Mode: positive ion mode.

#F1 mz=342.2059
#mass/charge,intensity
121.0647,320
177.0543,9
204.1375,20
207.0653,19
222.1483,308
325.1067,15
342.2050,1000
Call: The ion is C21H28NO3+. Eluted at 7.5 min.
Annotated peaks: 121.0647: C8H9O+; 204.1375: C13H18NO+ (C8H10O2 lost); 222.1483: C13H20NO2+ (C8H8O lost); 342.2050: C21H28NO3+ precursor

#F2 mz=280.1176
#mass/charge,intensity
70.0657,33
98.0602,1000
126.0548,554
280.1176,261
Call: Likely formula C14H17NO5 ([M+H]+, ion C14H18NO5+). Eluted at 6.9 min.
Annotated peaks: 98.0602: C5H8NO+ (C9H10O4 lost); 126.0548: C6H8NO2+ (C8H10O3 lost); 280.1176: C14H18NO5+ precursor

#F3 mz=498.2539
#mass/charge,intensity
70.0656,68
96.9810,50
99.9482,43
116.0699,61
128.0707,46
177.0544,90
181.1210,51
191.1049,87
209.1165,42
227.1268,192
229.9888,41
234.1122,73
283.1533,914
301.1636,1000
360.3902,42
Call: Likely formula C21H36O12 ([M+NH4]+, ion C21H40NO12+). Eluted at 7.2 min.
Annotated peaks: 177.0544: C10H9O3+; 181.1210: C11H17O2+; 209.1165: C12H17O3+; 227.1268: C12H19O4+; 234.1122: C13H16NO3+; 301.1636: C15H25O6+ (C6H15NO6 lost)

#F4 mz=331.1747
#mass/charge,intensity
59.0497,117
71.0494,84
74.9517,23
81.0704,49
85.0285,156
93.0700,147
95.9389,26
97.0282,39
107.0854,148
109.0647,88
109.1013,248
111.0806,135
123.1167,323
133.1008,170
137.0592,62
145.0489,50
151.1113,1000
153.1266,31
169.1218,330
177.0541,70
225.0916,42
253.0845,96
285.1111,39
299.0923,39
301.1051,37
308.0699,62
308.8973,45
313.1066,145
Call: The ion is C16H27O7+. Eluted at 7.6 min.
Possible structures for C16H26O7 [M+H]+ (probability): Picrocrocin, CC1=C(C=O)C(C)(C)CC(OC2OC(CO)C(O)C(O)C2O)C1 10%; something else 90%
Annotated peaks: 59.0497: C3H7O+; 71.0494: C4H7O+; 81.0704: C6H9+; 85.0285: C4H5O2+; 93.0700: C7H9+; 107.0854: C8H11+; 109.0647: C7H9O+; 109.1013: C8H13+; 111.0806: C7H11O+; 123.1167: C9H15+; 133.1008: C10H13+ (C6H14O7 lost); 137.0592: C8H9O2+ (C8H18O5 lost); 145.0489: C6H9O4+ (C10H18O3 lost); 151.1113: C10H15O+ (C6H12O6 lost); 169.1218: C10H17O2+ (C6H10O5 lost); 177.0541: C10H9O3+ (C6H18O4 lost)

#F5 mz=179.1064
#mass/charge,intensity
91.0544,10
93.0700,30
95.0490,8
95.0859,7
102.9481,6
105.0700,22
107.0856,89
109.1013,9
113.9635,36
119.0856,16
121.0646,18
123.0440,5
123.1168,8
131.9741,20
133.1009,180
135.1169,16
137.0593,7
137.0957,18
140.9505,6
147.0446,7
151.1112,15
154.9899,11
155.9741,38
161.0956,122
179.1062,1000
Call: The ion is C11H15O2+. Eluted at 7.3 min.
Annotated peaks: 91.0544: C7H7+ (C4H8O2 lost); 93.0700: C7H9+ (C4H6O2 lost); 95.0490: C6H7O+ (C5H8O lost); 105.0700: C8H9+ (C3H6O2 lost); 107.0856: C8H11+ (C3H4O2 lost); 109.1013: C8H13+ (C3H2O2 lost); 119.0856: C9H11+ (C2H4O2 lost); 121.0646: C8H9O+ (C3H6O lost); 123.1168: C9H15+ (C2O2 lost); 133.1009: C10H13+ (CH2O2 lost); 135.1169: C10H15+ (CO2 lost); 137.0957: C9H13O+ (C2H2O lost); 151.1112: C10H15O+ (CO lost); 161.0956: C11H13O+ (H2O lost); 179.1062: C11H15O2+ precursor

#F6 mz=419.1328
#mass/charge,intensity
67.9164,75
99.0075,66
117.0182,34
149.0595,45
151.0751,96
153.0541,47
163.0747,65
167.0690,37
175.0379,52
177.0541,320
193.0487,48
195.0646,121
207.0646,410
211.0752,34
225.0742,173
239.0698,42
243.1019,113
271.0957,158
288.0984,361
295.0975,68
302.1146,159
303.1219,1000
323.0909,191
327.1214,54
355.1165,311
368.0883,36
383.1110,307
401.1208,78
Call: Likely formula C21H22O9 ([M+H]+, ion C21H23O9+). Eluted at 7.0 min.
Annotated peaks: 99.0075: C4H3O3+; 149.0595: C9H9O2+; 151.0751: C9H11O2+; 153.0541: C8H9O3+; 163.0747: C10H11O2+; 175.0379: C10H7O3+; 177.0541: C10H9O3+; 193.0487: C10H9O4+; 195.0646: C10H11O4+; 207.0646: C11H11O4+; 239.0698: C15H11O3+ (C6H12O6 lost); 243.1019: C15H15O3+ (C6H8O6 lost); 271.0957: C16H15O4+ (C5H8O5 lost); 288.0984: C16H16O5+•; 302.1146: C17H18O5+•; 303.1219: C17H19O5+ (C4H4O4 lost); 323.0909: C19H15O5+ (C2H8O4 lost); 327.1214: C19H19O5+ (C2H4O4 lost); 355.1165: C20H19O6+ (CH2O2 + H2O lost); 383.1110: C21H19O7+ (2 H2O lost)

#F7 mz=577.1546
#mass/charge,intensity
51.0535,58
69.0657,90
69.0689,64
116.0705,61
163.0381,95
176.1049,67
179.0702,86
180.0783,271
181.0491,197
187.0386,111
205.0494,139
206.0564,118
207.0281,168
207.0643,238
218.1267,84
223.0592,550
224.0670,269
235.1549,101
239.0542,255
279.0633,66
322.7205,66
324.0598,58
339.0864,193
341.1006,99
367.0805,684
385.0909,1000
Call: The ion is C27H29O14+. Eluted at 7.1 min.
Annotated peaks: 69.0689: C5H9+; 163.0381: C9H7O3+; 179.0702: C10H11O3+; 180.0783: C10H12O3+•; 181.0491: C9H9O4+; 187.0386: C11H7O3+; 205.0494: C11H9O4+; 206.0564: C11H10O4+•; 207.0281: C10H7O5+; 207.0643: C11H11O4+; 223.0592: C11H11O5+; 224.0670: C11H12O5+•; 239.0542: C11H11O6+; 339.0864: C19H15O6+; 341.1006: C19H17O6+; 367.0805: C20H15O7+; 385.0909: C20H17O8+ (C7H12O6 lost)

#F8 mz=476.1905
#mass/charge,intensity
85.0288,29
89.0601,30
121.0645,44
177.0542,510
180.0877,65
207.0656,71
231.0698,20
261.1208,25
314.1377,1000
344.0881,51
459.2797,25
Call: Likely formula C24H29NO9 ([M+H]+, ion C24H30NO9+). Likely class: Organooxygen compounds. Eluted at 7.0 min.
Possible structures for C24H29NO9 [M+H]+ (probability): COc1cc(C=CC(=O)NCCc2ccc(O)cc2)ccc1OC1OC(CO)C(O)C(O)C1O 47%; N-feruloyl tyramine-4-O-glucoside, COc1cc(C=CC(=O)NCCc2ccc(OC3OC(CO)C(O)C(O)C3O)cc2)ccc1O 30%; something else 23%
Annotated peaks: 121.0645: C8H9O+; 177.0542: C10H9O3+; 207.0656: C11H11O4+; 314.1377: C18H20NO4+ (C6H10O5 lost)

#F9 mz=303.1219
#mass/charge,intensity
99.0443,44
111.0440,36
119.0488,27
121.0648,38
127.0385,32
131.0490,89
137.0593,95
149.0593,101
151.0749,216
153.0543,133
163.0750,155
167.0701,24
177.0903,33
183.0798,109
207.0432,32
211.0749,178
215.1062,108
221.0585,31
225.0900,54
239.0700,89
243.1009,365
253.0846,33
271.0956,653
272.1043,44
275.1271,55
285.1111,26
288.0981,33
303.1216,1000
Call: The ion is C17H19O5+. Eluted at 7.4 min.
Annotated peaks: 99.0443: C5H7O2+; 111.0440: C6H7O2+ (C11H12O3 lost); 119.0488: C8H7O+ (C9H12O4 lost); 121.0648: C8H9O+ (C9H10O4 lost); 127.0385: C6H7O3+ (C11H12O2 lost); 131.0490: C9H7O+ (C8H12O4 lost); 137.0593: C8H9O2+ (C9H10O3 lost); 149.0593: C9H9O2+ (C8H10O3 lost); 151.0749: C9H11O2+ (C8H8O3 lost); 153.0543: C8H9O3+ (C9H10O2 lost); 163.0750: C10H11O2+ (C7H8O3 lost); 177.0903: C11H13O2+ (C6H6O3 lost); 183.0798: C13H11O+ (C4H8O4 lost); 211.0749: C14H11O2+ (C3H8O3 lost); 215.1062: C14H15O2+ (C3H4O3 lost); 221.0585: C15H9O2+ (C2H10O3 lost); 225.0900: C15H13O2+ (C2H6O3 lost); 239.0700: C15H11O3+ (C2H8O2 lost); 243.1009: C15H15O3+ (C2H4O2 lost); 253.0846: C16H13O3+ (CH6O2 lost); 271.0956: C16H15O4+ (CH4O lost); 275.1271: C16H19O4+ (CO lost); 303.1216: C17H19O5+ precursor

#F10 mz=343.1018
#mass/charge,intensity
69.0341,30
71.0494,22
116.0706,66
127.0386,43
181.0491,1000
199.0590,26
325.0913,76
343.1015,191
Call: The ion is C15H19O9+. Eluted at 7.1 min.
Annotated peaks: 127.0386: C6H7O3+; 181.0491: C9H9O4+ (C6H10O5 lost); 325.0913: C15H17O8+ (H2O lost); 343.1015: C15H19O9+ precursor

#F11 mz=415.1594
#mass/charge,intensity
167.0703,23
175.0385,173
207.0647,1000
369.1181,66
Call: No annotation. Eluted at 7.5 min.

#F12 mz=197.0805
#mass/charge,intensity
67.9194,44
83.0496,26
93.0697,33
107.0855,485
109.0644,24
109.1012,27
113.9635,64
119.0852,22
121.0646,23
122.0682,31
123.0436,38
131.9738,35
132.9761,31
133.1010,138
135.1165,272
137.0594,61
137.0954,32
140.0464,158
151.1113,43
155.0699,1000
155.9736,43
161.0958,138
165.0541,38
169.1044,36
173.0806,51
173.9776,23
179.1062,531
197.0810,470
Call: Likely formula C10H12O4 ([M+H]+, ion C10H13O4+). Eluted at 7.0 min.
Possible structures for C10H12O4 [M+H]+ (probability): 3',5'-Dimethoxy-4'-hydroxyacetophenone, COc1cc(C(C)=O)cc(OC)c1O 14%; 1-(3-hydroxy-4,5-dimethoxyphenyl)ethanone, COc1cc(C(C)=O)cc(O)c1OC 4%; something else 82%
Annotated peaks: 107.0855: C8H11+ (C2H2O4 lost); 137.0594: C8H9O2+ (C2H4O2 lost); 140.0464: C7H8O3+•; 155.0699: C8H11O3+ (C2H2O lost); 197.0810: C10H13O4+ precursor

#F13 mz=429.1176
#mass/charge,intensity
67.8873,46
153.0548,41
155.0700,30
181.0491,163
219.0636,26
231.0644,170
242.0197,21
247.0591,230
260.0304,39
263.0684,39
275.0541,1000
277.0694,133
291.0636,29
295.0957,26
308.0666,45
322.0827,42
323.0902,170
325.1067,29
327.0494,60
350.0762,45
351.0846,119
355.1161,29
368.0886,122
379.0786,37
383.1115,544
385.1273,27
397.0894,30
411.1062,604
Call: The ion is C22H21O9+. Eluted at 6.9 min.
Annotated peaks: 153.0548: C8H9O3+; 181.0491: C9H9O4+; 231.0644: C13H11O4+ (C9H10O5 lost); 247.0591: C13H11O5+ (C9H10O4 lost); 275.0541: C14H11O6+ (C8H10O3 lost); 277.0694: C14H13O6+ (C8H8O3 lost); 323.0902: C19H15O5+ (C3H6O4 lost); 327.0494: C17H11O7+ (C5H10O2 lost); 368.0886: C20H16O7+•; 383.1115: C21H19O7+ (CH2O2 lost); 411.1062: C22H19O8+ (H2O lost)

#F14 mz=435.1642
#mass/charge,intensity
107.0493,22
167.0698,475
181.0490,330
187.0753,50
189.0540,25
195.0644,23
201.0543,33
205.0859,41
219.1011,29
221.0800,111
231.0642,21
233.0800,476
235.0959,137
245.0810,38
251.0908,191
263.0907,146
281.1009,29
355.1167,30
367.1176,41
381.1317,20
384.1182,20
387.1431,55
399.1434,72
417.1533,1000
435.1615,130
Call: The ion is C22H27O9+. Likely class: Furanoid lignans. Eluted at 7.1 min.
Annotated peaks: 167.0698: C9H11O3+; 181.0490: C9H9O4+; 187.0753: C12H11O2+; 205.0859: C12H13O3+; 221.0800: C12H13O4+; 233.0800: C13H13O4+; 235.0959: C13H15O4+; 251.0908: C13H15O5+ (C9H12O4 lost); 263.0907: C14H15O5+ (C8H12O4 lost); 367.1176: C21H19O6+ (CH8O3 lost); 387.1431: C21H23O7+ (CH4O2 lost); 399.1434: C22H23O7+ (2 H2O lost); 417.1533: C22H25O8+ (H2O lost); 435.1615: C22H27O9+ precursor

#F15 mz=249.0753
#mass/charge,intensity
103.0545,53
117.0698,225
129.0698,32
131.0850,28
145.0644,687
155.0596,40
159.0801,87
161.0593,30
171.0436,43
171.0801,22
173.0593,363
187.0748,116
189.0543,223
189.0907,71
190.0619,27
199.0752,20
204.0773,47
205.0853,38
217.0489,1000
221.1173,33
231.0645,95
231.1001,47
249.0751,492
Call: Likely formula C13H12O5 ([M+H]+, ion C13H13O5+). Eluted at 6.9 min.
Annotated peaks: 103.0545: C8H7+ (C5H6O5 lost); 117.0698: C9H9+ (C4H4O5 lost); 145.0644: C10H9O+ (C3H4O4 lost); 159.0801: C11H11O+ (C2H2O4 lost); 171.0436: C11H7O2+ (C2H6O3 lost); 173.0593: C11H9O2+ (C2H4O3 lost); 187.0748: C12H11O2+ (CH2O3 lost); 189.0543: C11H9O3+ (C2H4O2 lost); 217.0489: C12H9O4+ (CH4O lost); 231.0645: C13H11O4+ (H2O lost); 249.0751: C13H13O5+ precursor

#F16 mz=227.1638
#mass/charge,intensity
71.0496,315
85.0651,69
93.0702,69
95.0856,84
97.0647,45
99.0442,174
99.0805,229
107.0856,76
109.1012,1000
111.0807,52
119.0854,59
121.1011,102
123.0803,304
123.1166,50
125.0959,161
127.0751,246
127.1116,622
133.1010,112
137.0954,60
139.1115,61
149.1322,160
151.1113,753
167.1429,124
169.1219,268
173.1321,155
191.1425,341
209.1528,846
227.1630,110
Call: Likely formula C13H22O3 ([M+H]+, ion C13H23O3+). Eluted at 7.3 min.
Possible structures for C13H22O3 [M+H]+ (probability): 6,6-dimethyl-2,5,10-undecanetrione, CC(=O)CCCC(C)(C)C(=O)CCC(C)=O 19%; something else 81%
Annotated peaks: 71.0496: C4H7O+ (C9H16O2 lost); 85.0651: C5H9O+ (C8H14O2 lost); 93.0702: C7H9+ (C6H14O3 lost); 95.0856: C7H11+ (C6H12O3 lost); 97.0647: C6H9O+ (C7H14O2 lost); 99.0442: C5H7O2+ (C8H16O lost); 99.0805: C6H11O+ (C7H12O2 lost); 107.0856: C8H11+ (C5H12O3 lost); 109.1012: C8H13+ (C5H10O3 lost); 111.0807: C7H11O+ (C6H12O2 lost); 119.0854: C9H11+ (C4H12O3 lost); 121.1011: C9H13+ (C4H10O3 lost); 123.0803: C8H11O+ (C5H12O2 lost); 123.1166: C9H15+ (C4H8O3 lost); 125.0959: C8H13O+ (C5H10O2 lost); 127.0751: C7H11O2+ (C6H12O lost); 127.1116: C8H15O+ (C5H8O2 lost); 133.1010: C10H13+ (C3H10O3 lost); 137.0954: C9H13O+ (C4H10O2 lost); 139.1115: C9H15O+ (C4H8O2 lost); 149.1322: C11H17+ (C2H6O3 lost); 151.1113: C10H15O+ (C3H8O2 lost); 167.1429: C11H19O+ (C2H4O2 lost); 169.1219: C10H17O2+ (C3H6O lost); 173.1321: C13H17+ (3 H2O lost); 191.1425: C13H19O+ (2 H2O lost); 209.1528: C13H21O2+ (H2O lost); 227.1630: C13H23O3+ precursor

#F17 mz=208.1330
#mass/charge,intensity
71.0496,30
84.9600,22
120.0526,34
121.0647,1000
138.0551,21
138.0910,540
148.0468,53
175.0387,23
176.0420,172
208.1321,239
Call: The ion is C12H18NO2+. Eluted at 7.2 min.
Annotated peaks: 121.0647: C8H9O+ (C4H9NO lost); 138.0910: C8H12NO+ (C4H6O lost); 208.1321: C12H18NO2+ precursor

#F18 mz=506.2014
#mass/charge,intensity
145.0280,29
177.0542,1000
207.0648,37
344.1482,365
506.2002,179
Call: The ion is C25H32NO10+. Eluted at 7.0 min.
Annotated peaks: 177.0542: C10H9O3+; 344.1482: C19H22NO5+ (C6H10O5 lost); 506.2002: C25H32NO10+ precursor

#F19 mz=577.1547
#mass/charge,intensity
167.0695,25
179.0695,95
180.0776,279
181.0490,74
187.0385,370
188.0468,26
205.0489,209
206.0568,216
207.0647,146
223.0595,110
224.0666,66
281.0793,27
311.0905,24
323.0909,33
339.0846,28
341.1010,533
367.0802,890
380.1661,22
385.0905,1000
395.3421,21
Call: Likely formula C27H28O14 ([M+H]+, ion C27H29O14+). Likely class: Organooxygen compounds. Eluted at 7.6 min.
Annotated peaks: 179.0695: C10H11O3+; 180.0776: C10H12O3+•; 181.0490: C9H9O4+; 187.0385: C11H7O3+; 205.0489: C11H9O4+; 206.0568: C11H10O4+•; 207.0647: C11H11O4+; 223.0595: C11H11O5+; 341.1010: C19H17O6+; 367.0802: C20H15O7+; 385.0905: C20H17O8+ (C7H12O6 lost)

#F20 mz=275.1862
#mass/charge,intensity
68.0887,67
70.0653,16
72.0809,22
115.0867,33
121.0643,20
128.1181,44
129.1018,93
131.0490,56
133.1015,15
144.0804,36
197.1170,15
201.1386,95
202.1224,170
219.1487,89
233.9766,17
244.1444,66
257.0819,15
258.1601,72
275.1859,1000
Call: Likely formula C15H22N4O ([M+H]+, ion C15H23N4O+). Eluted at 7.3 min.
Possible structures for C15H22N4O [M+H]+ (probability): CNC(=N)NCCCCNC(=O)C=Cc1ccccc1 (in silico) 19%; something else 81%
Annotated peaks: 70.0653: C4H8N+; 72.0809: C4H10N+; 115.0867: C5H11N2O+ (C10H12N2 lost); 121.0643: C8H9O+ (C7H14N4 lost); 128.1181: C6H14N3+ (C9H9NO lost); 129.1018: C6H13N2O+ (C9H10N2 lost); 131.0490: C9H7O+ (C6H16N4 lost); 133.1015: C10H13+ (C5H10N4O lost); 144.0804: C10H10N+ (C5H13N3O lost); 201.1386: C13H17N2+ (C2H6N2O lost); 202.1224: C13H16NO+ (C2H7N3 lost); 219.1487: C13H19N2O+ (C2H4N2 lost); 244.1444: C14H18N3O+ (CH5N lost); 258.1601: C15H20N3O+ (NH3 lost); 275.1859: C15H23N4O+ precursor

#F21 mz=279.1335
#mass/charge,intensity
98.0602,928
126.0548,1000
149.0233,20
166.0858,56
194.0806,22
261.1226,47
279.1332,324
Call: Likely formula C14H18N2O4 ([M+H]+, ion C14H19N2O4+). Eluted at 7.2 min.
Annotated peaks: 98.0602: C5H8NO+ (C9H11NO3 lost); 126.0548: C6H8NO2+ (C8H11NO2 lost); 166.0858: C9H12NO2+ (C5H7NO2 lost); 261.1226: C14H17N2O3+ (H2O lost); 279.1332: C14H19N2O4+ precursor

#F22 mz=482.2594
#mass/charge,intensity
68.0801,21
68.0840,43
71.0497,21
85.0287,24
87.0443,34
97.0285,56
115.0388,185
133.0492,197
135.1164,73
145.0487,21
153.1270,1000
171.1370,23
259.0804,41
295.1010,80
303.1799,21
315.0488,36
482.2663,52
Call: Likely formula C21H36O11 ([M+NH4]+, ion C21H40NO11+). Eluted at 7.2 min.
Possible structures for C21H36O11 [M+NH4]+ (probability): C=CC1(C)CCC(C(C)(C)OC2OC(COC3OCC(O)(CO)C3O)C(O)C(O)C2O)O1 13%; CC1(C)C2CCC(O)(COC3OC(COC4OCC(O)(CO)C4O)C(O)C(O)C3O)C1C2 4%; CC1(C)OC2(C)CCC1CC2OC1OC(COC2OCC(O)(CO)C2O)C(O)C(O)C1O 4%; Linalool oxide D 3-[apiosyl-(1->6)-glucoside], C=CC1(C)CCC(OC2OC(COC3OCC(O)(CO)C3O)C(O)C(O)C2O)C(C)(C)O1 4%; something else 75%
Annotated peaks: 97.0285: C5H5O2+; 115.0388: C5H7O3+; 133.0492: C5H9O4+; 135.1164: C10H15+; 153.1270: C10H17O+; 259.0804: C11H15O7+; 295.1010: C11H19O9+ (C10H21NO2 lost)

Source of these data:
Organism or sample type: Solanum cladotrichum
MS platform: Q Exactive Plus
Preparation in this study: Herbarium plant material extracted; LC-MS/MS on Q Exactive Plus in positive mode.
Material: herbarium plant specimen
Method: positive mode, Q Exactive Plus
Project: RFA Herbarium Solanum samples 2018
